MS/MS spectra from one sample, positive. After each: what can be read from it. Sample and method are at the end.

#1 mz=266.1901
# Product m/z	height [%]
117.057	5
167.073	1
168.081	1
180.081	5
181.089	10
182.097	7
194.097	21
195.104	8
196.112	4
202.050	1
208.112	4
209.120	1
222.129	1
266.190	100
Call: Ion formula C19H24N+; adduct and structure open. (p = 0.99). tR 727 s.
Peaks:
- 266.190 precursor
- 222.129 C16H16N+ (C3H8 lost)
- 208.112 C15H14N+ (C4H10 lost)
- 196.112 C14H14N+ (C5H10 lost)
- 195.104 C14H13N+•
- 194.097 C14H12N+ (C5H12 lost)
- 182.097 C13H12N+ (C6H12 lost)
- 181.089 C13H11N+•
- 180.081 C13H10N+ (C6H14 lost)
- 168.081 C12H10N+ (C7H14 lost)
- 117.057 C8H7N+•

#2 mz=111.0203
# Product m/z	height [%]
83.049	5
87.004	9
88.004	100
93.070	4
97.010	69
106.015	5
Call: No annotation. tR 785 s.

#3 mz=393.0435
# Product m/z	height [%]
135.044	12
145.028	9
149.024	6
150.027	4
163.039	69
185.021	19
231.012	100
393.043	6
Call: Likely formula C15H14O11 ([M+Na]+, ion C15H14NaO11+). (p = 0.98). tR 936 s.
Chance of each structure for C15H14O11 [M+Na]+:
- 2-O-Caffeoylhydroxycitric acid, O=C(O)CC(O)(C(=O)O)C(OC(=O)C=Cc1ccc(O)c(O)c1)C(=O)O, p=30%
- not listed, p=70%
Peaks:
- 393.043 precursor
- 231.012 C6H8NaO8+
- 185.021 C9H6NaO3+
- 163.039 C9H7O3+
- 149.024 C8H5O3+
- 145.028 C9H5O2+
- 135.044 C8H7O2+

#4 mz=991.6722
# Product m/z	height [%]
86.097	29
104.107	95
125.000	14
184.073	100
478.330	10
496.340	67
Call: Ion formula C48H101N2O14P2+; adduct and structure open. Class: Glycerophospholipids. (p = 0.98). tR 768 s.
Peaks:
- 496.340 C24H51NO7P+
- 478.330 C24H49NO6P+
- 184.073 C5H15NO4P+
- 125.000 C2H6O4P+
- 104.107 C5H14NO+
- 86.097 C5H12N+

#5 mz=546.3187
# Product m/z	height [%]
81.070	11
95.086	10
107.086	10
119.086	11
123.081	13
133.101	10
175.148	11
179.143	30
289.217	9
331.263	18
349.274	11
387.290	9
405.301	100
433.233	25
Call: Ion formula C27H49NO8P+; adduct and structure open. Class: Glycerophospholipids. (p = 0.96). tR 786 s.
Peaks:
- 405.301 C25H41O4+
- 387.290 C25H39O3+
- 349.274 C22H37O3+
- 331.263 C22H35O2+
- 289.217 C19H29O2+
- 179.143 C12H19O+
- 175.148 C13H19+
- 133.101 C10H13+
- 123.081 C8H11O+
- 119.086 C9H11+
- 107.086 C8H11+
- 95.086 C7H11+
- 81.070 C6H9+

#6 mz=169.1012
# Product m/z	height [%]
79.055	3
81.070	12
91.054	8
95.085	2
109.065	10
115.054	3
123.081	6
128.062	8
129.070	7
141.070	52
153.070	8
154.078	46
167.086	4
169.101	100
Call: Ion formula C13H13+; adduct and structure open. (p = 1.00). tR 728 s.
Peaks:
- 169.101 precursor
- 154.078 C12H10+•
- 153.070 C12H9+ (CH4 lost)
- 141.070 C11H9+ (C2H4 lost)
- 129.070 C10H9+ (C3H4 lost)
- 128.062 C10H8+•
- 115.054 C9H7+ (C4H6 lost)
- 91.054 C7H7+ (C6H6 lost)
- 81.070 C6H9+ (C7H4 lost)
- 79.055 C6H7+ (C7H6 lost)

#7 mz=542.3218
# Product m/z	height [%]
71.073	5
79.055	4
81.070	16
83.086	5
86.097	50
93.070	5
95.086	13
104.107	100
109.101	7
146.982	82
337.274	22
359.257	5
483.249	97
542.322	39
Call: Likely formula C26H50NO7P ([M+Na]+, ion C26H50NNaO7P+). Class: Glycerophospholipids. (p = 0.96). tR 726 s.
Peaks:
- 542.322 precursor
- 483.249 C23H41NaO7P+ (C3H9N lost)
- 337.274 C21H37O3+
- 146.982 C2H5NaO4P+
- 109.101 C8H13+
- 104.107 C5H14NO+
- 95.086 C7H11+
- 93.070 C7H9+
- 86.097 C5H12N+
- 83.086 C6H11+
- 81.070 C6H9+
- 79.055 C6H7+

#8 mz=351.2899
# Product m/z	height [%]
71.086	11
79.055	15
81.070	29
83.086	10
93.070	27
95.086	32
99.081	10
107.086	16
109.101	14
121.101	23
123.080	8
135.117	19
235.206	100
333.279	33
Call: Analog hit: FA 18:3;O | [M+H]+ | delta +56.0626 | +C4H8. Formula C22H38O3, [M+H]+. Suggests C4H8 more (longer chain). Treat the relationship as a lead only. tR 832 s.
Peaks:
- 333.279 C22H37O2+ (H2O lost)
- 235.206 C16H27O+
- 135.117 C10H15+
- 121.101 C9H13+
- 109.101 C8H13+
- 107.086 C8H11+
- 99.081 C6H11O+
- 95.086 C7H11+
- 93.070 C7H9+
- 83.086 C6H11+
- 81.070 C6H9+
- 79.055 C6H7+
- 71.086 C5H11+

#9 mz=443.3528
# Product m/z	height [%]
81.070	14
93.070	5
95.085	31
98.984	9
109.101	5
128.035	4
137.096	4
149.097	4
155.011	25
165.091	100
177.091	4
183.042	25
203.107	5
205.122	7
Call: Ion formula C29H47O3+; adduct and structure open. Class: Prenol lipids. (p = 0.97). tR 867 s.
Chance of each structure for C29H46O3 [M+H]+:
- CC(C)=CCCC(C)=CCCC(C)=CCCC(C)(O)CCc1c(C)c(O)c(C)c(C)c1O, p=8%
- CC(C)=CCCC(C)=CCCC(C)=CCCC(C)(O)CCc1c(C)c(C)c(O)c(O)c1C, p=7%
- CC(C)=CCCC(C)=CCCC(C)=CCCC(C)(O)CCc1c(C)c(C)c(C)c(O)c1O, p=7%
- not listed, p=78%
Peaks:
- 205.122 C13H17O2+
- 203.107 C13H15O2+
- 177.091 C11H13O2+
- 165.091 C10H13O2+
- 149.097 C10H13O+
- 109.101 C8H13+
- 95.085 C7H11+
- 93.070 C7H9+
- 81.070 C6H9+

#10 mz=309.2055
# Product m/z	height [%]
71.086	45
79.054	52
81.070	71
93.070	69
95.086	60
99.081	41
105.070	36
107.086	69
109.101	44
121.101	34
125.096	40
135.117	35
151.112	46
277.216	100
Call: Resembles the [M+H]+ spectrum of FA 18:3;O (m/z 295.2268); the precursor differs by +O -H2. That gives C18H28O4 ([M+H]+). Most simply CH2 oxidized to a carbonyl, position undetermined. The formula is firmer than the structure. tR 700 s.
Peaks:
- 151.112 C10H15O+
- 135.117 C10H15+
- 125.096 C8H13O+
- 121.101 C9H13+
- 109.101 C8H13+
- 107.086 C8H11+
- 105.070 C8H9+
- 99.081 C6H11O+
- 95.086 C7H11+
- 93.070 C7H9+
- 81.070 C6H9+
- 79.054 C6H7+
- 71.086 C5H11+

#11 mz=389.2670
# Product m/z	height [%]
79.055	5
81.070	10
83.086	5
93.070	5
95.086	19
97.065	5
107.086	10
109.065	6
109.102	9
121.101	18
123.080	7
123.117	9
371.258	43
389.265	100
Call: Best ion formula, uncertain: C22H38NaO4+. (p = 0.55). tR 816 s.
Peaks:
- 389.265 precursor
- 371.258 C22H36NaO3+ (H2O lost)
- 123.117 C9H15+
- 123.080 C8H11O+
- 121.101 C9H13+
- 109.102 C8H13+
- 109.065 C7H9O+
- 107.086 C8H11+
- 97.065 C6H9O+
- 95.086 C7H11+
- 93.070 C7H9+
- 83.086 C6H11+
- 81.070 C6H9+
- 79.055 C6H7+

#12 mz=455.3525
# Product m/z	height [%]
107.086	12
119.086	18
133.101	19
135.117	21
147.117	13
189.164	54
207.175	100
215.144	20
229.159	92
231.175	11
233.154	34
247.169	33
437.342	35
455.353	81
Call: Ion formula C30H47O3+; adduct and structure open. Class: Prenol lipids. (p = 1.00). tR 823 s.
Peaks:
- 455.353 precursor
- 437.342 C30H45O2+ (H2O lost)
- 247.169 C16H23O2+
- 233.154 C15H21O2+
- 231.175 C16H23O+
- 229.159 C16H21O+
- 215.144 C15H19O+
- 207.175 C14H23O+
- 189.164 C14H21+
- 147.117 C11H15+
- 135.117 C10H15+
- 133.101 C10H13+
- 119.086 C9H11+
- 107.086 C8H11+

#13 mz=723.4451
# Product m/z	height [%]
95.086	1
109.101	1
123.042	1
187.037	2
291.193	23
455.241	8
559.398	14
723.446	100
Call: Likely formula C41H64O9 ([M+Na]+, ion C41H64NaO9+). (p = 0.93). tR 819 s.
Peaks:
- 723.446 precursor
- 455.241 C25H36NaO6+
- 291.193 C16H28NaO3+
- 187.037 C9H8NaO3+
- 123.042 C5H8NaO2+

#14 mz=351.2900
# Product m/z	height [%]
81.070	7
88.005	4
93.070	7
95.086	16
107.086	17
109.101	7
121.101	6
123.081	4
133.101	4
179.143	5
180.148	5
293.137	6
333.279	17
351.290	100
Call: Ion formula C22H39O3+; adduct and structure open. (p = 1.00). tR 886 s.
Peaks:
- 351.290 precursor
- 333.279 C22H37O2+ (H2O lost)
- 179.143 C12H19O+
- 133.101 C10H13+
- 123.081 C8H11O+
- 121.101 C9H13+
- 109.101 C8H13+
- 107.086 C8H11+
- 95.086 C7H11+
- 93.070 C7H9+
- 81.070 C6H9+

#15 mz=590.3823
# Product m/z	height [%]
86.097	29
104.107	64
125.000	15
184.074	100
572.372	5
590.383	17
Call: Likely formula C30H56NO8P ([M+H]+, ion C30H57NO8P+). Class: Glycerophospholipids. (p = 0.97). tR 817 s.
Chance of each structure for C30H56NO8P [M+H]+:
- CCCCCc1oc(CCCCCCCCCCC(=O)OCC(O)COP(=O)([O-])OCC[N+](C)(C)C)c(C)c1C (in silico), p=14%
- CCCCCc1oc(CCCCCCCCCCC(=O)OC(CO)COP(=O)([O-])OCC[N+](C)(C)C)c(C)c1C (in silico), p=6%
- not listed, p=80%
Peaks:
- 590.383 precursor
- 572.372 C30H55NO7P+ (H2O lost)
- 184.074 C5H15NO4P+
- 125.000 C2H6O4P+
- 104.107 C5H14NO+
- 86.097 C5H12N+

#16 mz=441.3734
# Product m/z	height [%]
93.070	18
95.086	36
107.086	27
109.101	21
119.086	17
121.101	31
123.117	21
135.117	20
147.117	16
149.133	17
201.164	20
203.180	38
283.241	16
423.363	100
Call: Ion formula C30H49O2+; adduct and structure open. Class: Prenol lipids. (p = 1.00). tR 831 s.
Peaks:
- 423.363 C30H47O+ (H2O lost)
- 283.241 C21H31+
- 203.180 C15H23+
- 201.164 C15H21+
- 149.133 C11H17+
- 147.117 C11H15+
- 135.117 C10H15+
- 123.117 C9H15+
- 121.101 C9H13+
- 119.086 C9H11+
- 109.101 C8H13+
- 107.086 C8H11+
- 95.086 C7H11+
- 93.070 C7H9+

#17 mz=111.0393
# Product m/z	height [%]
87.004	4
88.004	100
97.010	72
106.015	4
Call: No confident match or formula. tR 931 s.

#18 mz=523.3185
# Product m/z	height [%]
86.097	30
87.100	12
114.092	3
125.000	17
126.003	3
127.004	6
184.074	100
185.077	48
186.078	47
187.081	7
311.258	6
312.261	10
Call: Unknown. tR 717 s.

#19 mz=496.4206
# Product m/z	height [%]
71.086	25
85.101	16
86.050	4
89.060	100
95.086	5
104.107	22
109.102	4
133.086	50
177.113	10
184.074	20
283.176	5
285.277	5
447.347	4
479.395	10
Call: Ion formula C26H58NO7+; adduct and structure open. Class: Organooxygen compounds. (p = 0.99). tR 857 s.
Peaks:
- 479.395 C26H55O7+ (NH3 lost)
- 283.176 C12H27O7+
- 109.102 C8H13+
- 95.086 C7H11+
- 85.101 C6H13+
- 71.086 C5H11+

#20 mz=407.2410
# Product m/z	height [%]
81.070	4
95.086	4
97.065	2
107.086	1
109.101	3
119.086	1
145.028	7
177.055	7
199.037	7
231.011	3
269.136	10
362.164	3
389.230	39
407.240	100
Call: Likely formula C21H36O6 ([M+Na]+, ion C21H36NaO6+). (p = 0.91). tR 704 s.
Peaks:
- 407.240 precursor
- 389.230 C21H34NaO5+ (H2O lost)
- 269.136 C12H22NaO5+
- 177.055 C10H9O3+
- 145.028 C9H5O2+
- 109.101 C8H13+
- 97.065 C6H9O+
- 95.086 C7H11+
- 81.070 C6H9+

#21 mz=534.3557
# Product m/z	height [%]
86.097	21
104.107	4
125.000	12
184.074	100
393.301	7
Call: [M+H]+ of LPC 19:2, C27H52NO7P (rule-based lipid annotation). tR 753 s.
Peaks:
- 393.301 C24H41O4+
- 184.074 C5H15NO4P+
- 125.000 C2H6O4P+
- 86.097 C5H12N+

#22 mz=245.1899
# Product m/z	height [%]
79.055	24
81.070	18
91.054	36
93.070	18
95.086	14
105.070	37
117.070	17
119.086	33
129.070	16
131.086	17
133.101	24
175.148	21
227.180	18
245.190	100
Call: Ion formula C17H25O+; adduct and structure open. (p = 1.00). tR 718 s.
Peaks:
- 245.190 precursor
- 227.180 C17H23+ (H2O lost)
- 175.148 C13H19+ (C4H6O lost)
- 133.101 C10H13+
- 131.086 C10H11+
- 129.070 C10H9+
- 119.086 C9H11+
- 117.070 C9H9+
- 105.070 C8H9+
- 95.086 C7H11+
- 93.070 C7H9+
- 91.054 C7H7+
- 81.070 C6H9+
- 79.055 C6H7+

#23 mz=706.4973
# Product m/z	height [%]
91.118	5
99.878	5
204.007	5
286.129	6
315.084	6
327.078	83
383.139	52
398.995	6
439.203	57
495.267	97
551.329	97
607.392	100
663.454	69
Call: Unassigned. tR 877 s.

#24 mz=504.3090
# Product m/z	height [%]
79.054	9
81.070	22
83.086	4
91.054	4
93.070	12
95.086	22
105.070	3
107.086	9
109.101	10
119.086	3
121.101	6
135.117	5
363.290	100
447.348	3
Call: Lipid: LPE 20:3 (C25H46NO7P, [M+H]+). Double-bond position and branching are not determined. tR 737 s.
Peaks:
- 363.290 C23H39O3+
- 135.117 C10H15+
- 121.101 C9H13+
- 109.101 C8H13+
- 107.086 C8H11+
- 95.086 C7H11+
- 93.070 C7H9+
- 91.054 C7H7+
- 81.070 C6H9+
- 79.054 C6H7+

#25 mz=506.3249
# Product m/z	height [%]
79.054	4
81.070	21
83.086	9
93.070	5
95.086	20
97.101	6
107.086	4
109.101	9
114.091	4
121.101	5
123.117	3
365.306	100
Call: Fragments are those of a lysophosphatidylethanolamine. Mass fits LPE 20:2, C25H48NO7P, as [M+H]+. tR 784 s.
Peaks:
- 365.306 C23H41O3+
- 121.101 C9H13+
- 114.091 C6H12NO+
- 109.101 C8H13+
- 107.086 C8H11+
- 97.101 C7H13+
- 95.086 C7H11+
- 93.070 C7H9+
- 83.086 C6H11+
- 81.070 C6H9+

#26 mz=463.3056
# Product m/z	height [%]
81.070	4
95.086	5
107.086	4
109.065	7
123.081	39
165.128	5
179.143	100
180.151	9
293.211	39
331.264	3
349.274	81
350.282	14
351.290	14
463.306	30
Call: Ion formula C27H43O6+; adduct and structure open. Class: Fatty Acyls. (p = 0.96). tR 787 s.
Peaks:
- 463.306 precursor
- 351.290 C22H39O3+
- 350.282 C22H38O3+•
- 349.274 C22H37O3+
- 293.211 C18H29O3+
- 179.143 C12H19O+
- 165.128 C11H17O+
- 123.081 C8H11O+
- 109.065 C7H9O+
- 95.086 C7H11+
- 81.070 C6H9+

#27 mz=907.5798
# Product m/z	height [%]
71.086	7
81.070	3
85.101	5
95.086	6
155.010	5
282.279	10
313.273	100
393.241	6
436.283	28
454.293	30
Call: Ion formula C42H89N2O14P2+; adduct and structure open. Class: Glycerophospholipids. (p = 0.99). tR 765 s.
Peaks:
- 454.293 C21H45NO7P+
- 436.283 C21H43NO6P+
- 393.241 C19H38O6P+
- 313.273 C19H37O3+
- 282.279 C18H36NO+
- 155.010 C3H8O5P+
- 95.086 C7H11+
- 85.101 C6H13+
- 71.086 C5H11+

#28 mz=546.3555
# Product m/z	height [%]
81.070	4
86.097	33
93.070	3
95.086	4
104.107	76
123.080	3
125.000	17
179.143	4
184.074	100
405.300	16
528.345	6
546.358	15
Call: lysophosphatidylcholine; LPC 20:3; C28H52NO7P; [M+H]+. tR 752 s.
Peaks:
- 546.358 precursor
- 528.345 C28H51NO6P+ (H2O lost)
- 405.300 C25H41O4+
- 184.074 C5H15NO4P+
- 179.143 C12H19O+
- 125.000 C2H6O4P+
- 104.107 C5H14NO+
- 95.086 C7H11+
- 86.097 C5H12N+

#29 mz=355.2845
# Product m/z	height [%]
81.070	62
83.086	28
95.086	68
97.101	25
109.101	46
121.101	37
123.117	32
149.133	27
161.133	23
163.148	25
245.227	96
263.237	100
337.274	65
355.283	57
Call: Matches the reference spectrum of MG 18:2: C21H38O4, ion [M+H]+. Compound class: monoacylglycerol. tR 806 s.
Peaks:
- 355.283 precursor
- 337.274 C21H37O3+ (H2O lost)
- 263.237 C18H31O+ (C3H8O3 lost)
- 245.227 C18H29+
- 163.148 C12H19+
- 161.133 C12H17+
- 149.133 C11H17+
- 123.117 C9H15+
- 121.101 C9H13+
- 109.101 C8H13+
- 97.101 C7H13+
- 95.086 C7H11+
- 83.086 C6H11+
- 81.070 C6H9+

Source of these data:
Organism or sample type: Solanum lycopersicum
Acquired on: Q Exactive
Study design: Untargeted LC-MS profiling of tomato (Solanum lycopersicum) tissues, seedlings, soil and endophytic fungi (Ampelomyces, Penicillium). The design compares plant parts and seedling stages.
Run details: extract: methanol-water (1:1); material: Locular Tissue; method: Scherzo column, positive ESI, Q Exactive
Title: Tomato Endophyte Positive Mode
